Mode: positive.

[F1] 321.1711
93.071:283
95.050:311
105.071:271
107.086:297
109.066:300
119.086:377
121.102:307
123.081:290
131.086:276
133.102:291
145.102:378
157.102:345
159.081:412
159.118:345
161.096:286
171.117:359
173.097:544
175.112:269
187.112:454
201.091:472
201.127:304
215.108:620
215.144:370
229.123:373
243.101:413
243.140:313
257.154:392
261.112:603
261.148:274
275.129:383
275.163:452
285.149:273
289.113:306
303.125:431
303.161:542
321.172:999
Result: The ion is C18H25O5+. RT 7.0 min.
Assigned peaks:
- 93.071: C7H9+
- 95.050: C6H7O+
- 105.071: C8H9+
- 107.086: C8H11+
- 109.066: C7H9O+
- 119.086: C9H11+
- 131.086: C10H11+
- 145.102: C11H13+
- 157.102: C12H13+
- 159.081: C11H11O+
- 159.118: C12H15+
- 161.096: C11H13O+
- 171.117: C13H15+
- 173.097: C12H13O+
- 175.112: C12H15O+
- 187.112: C13H15O+
- 201.091: C13H13O2+
- 201.127: C14H17O+
- 215.108: C14H15O2+
- 215.144: C15H19O+
- 229.123: C15H17O2+ (C3H8O3 lost)
- 243.140: C16H19O2+ (C2H6O3 lost)
- 257.154: C17H21O2+ (CH2O2 + H2O lost)
- 261.112: C15H17O4+ (C3H8O lost)
- 261.148: C16H21O3+ (C2H4O2 lost)
- 275.129: C16H19O4+ (C2H6O lost)
- 285.149: C18H21O3+ (2 H2O lost)
- 303.161: C18H23O4+ (H2O lost)
- 321.172: C18H25O5+ precursor

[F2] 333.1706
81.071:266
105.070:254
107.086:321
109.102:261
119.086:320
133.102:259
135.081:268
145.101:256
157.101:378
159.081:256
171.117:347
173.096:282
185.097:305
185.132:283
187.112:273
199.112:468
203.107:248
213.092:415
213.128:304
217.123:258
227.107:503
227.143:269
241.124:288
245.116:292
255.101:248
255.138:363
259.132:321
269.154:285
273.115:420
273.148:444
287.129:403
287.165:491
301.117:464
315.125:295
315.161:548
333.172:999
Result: The ion is C19H25O5+. RT 7.0 min.
Assigned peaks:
- 81.071: C6H9+
- 105.070: C8H9+
- 107.086: C8H11+
- 109.102: C8H13+
- 119.086: C9H11+
- 135.081: C9H11O+
- 145.101: C11H13+
- 157.101: C12H13+
- 159.081: C11H11O+
- 171.117: C13H15+
- 173.096: C12H13O+
- 185.097: C13H13O+
- 185.132: C14H17+
- 187.112: C13H15O+
- 199.112: C14H15O+
- 203.107: C13H15O2+
- 213.092: C14H13O2+
- 213.128: C15H17O+
- 217.123: C14H17O2+
- 227.107: C15H15O2+
- 227.143: C16H19O+
- 241.124: C16H17O2+ (C3H8O3 lost)
- 255.101: C16H15O3+ (C3H10O2 lost)
- 255.138: C17H19O2+ (C2H6O3 lost)
- 259.132: C16H19O3+ (C3H6O2 lost)
- 269.154: C18H21O2+ (CH2O2 + H2O lost)
- 273.115: C16H17O4+ (C3H8O lost)
- 273.148: C17H21O3+ (C2H4O2 lost)
- 287.129: C17H19O4+ (C2H6O lost)
- 287.165: C18H23O3+ (CH2O2 lost)
- 315.161: C19H23O4+ (H2O lost)
- 333.172: C19H25O5+ precursor

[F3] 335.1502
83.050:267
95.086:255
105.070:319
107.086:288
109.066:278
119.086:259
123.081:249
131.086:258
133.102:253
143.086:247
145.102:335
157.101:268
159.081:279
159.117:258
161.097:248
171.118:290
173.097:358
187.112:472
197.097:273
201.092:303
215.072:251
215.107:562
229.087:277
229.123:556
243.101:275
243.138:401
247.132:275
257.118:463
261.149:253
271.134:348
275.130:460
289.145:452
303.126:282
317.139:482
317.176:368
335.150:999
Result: The ion is C18H23O6+. RT 7.1 min.
Assigned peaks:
- 83.050: C5H7O+
- 95.086: C7H11+
- 105.070: C8H9+
- 107.086: C8H11+
- 109.066: C7H9O+
- 119.086: C9H11+
- 131.086: C10H11+
- 143.086: C11H11+
- 145.102: C11H13+
- 157.101: C12H13+
- 159.081: C11H11O+
- 159.117: C12H15+
- 161.097: C11H13O+
- 171.118: C13H15+
- 173.097: C12H13O+
- 187.112: C13H15O+
- 197.097: C14H13O+
- 201.092: C13H13O2+
- 215.072: C13H11O3+
- 215.107: C14H15O2+
- 229.087: C14H13O3+
- 229.123: C15H17O2+
- 243.101: C15H15O3+ (C3H8O3 lost)
- 243.138: C16H19O2+ (C2H4O4 lost)
- 247.132: C15H19O3+ (C3H4O3 lost)
- 257.118: C16H17O3+ (C2H6O3 lost)
- 261.149: C16H21O3+ (C2H2O3 lost)
- 271.134: C17H19O3+ (CH2O2 + H2O lost)
- 275.130: C16H19O4+ (C2H4O2 lost)
- 289.145: C17H21O4+ (CH2O2 lost)
- 317.139: C18H21O5+ (H2O lost)
- 335.150: C18H23O6+ precursor

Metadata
Listed for the study as a whole: Synechococcus, environmental samples
MS platform: Q Exactive
Method: Pos mode, MS2
Data set: Dissolved organic matter and algal extract Interlab Study 2021
Repository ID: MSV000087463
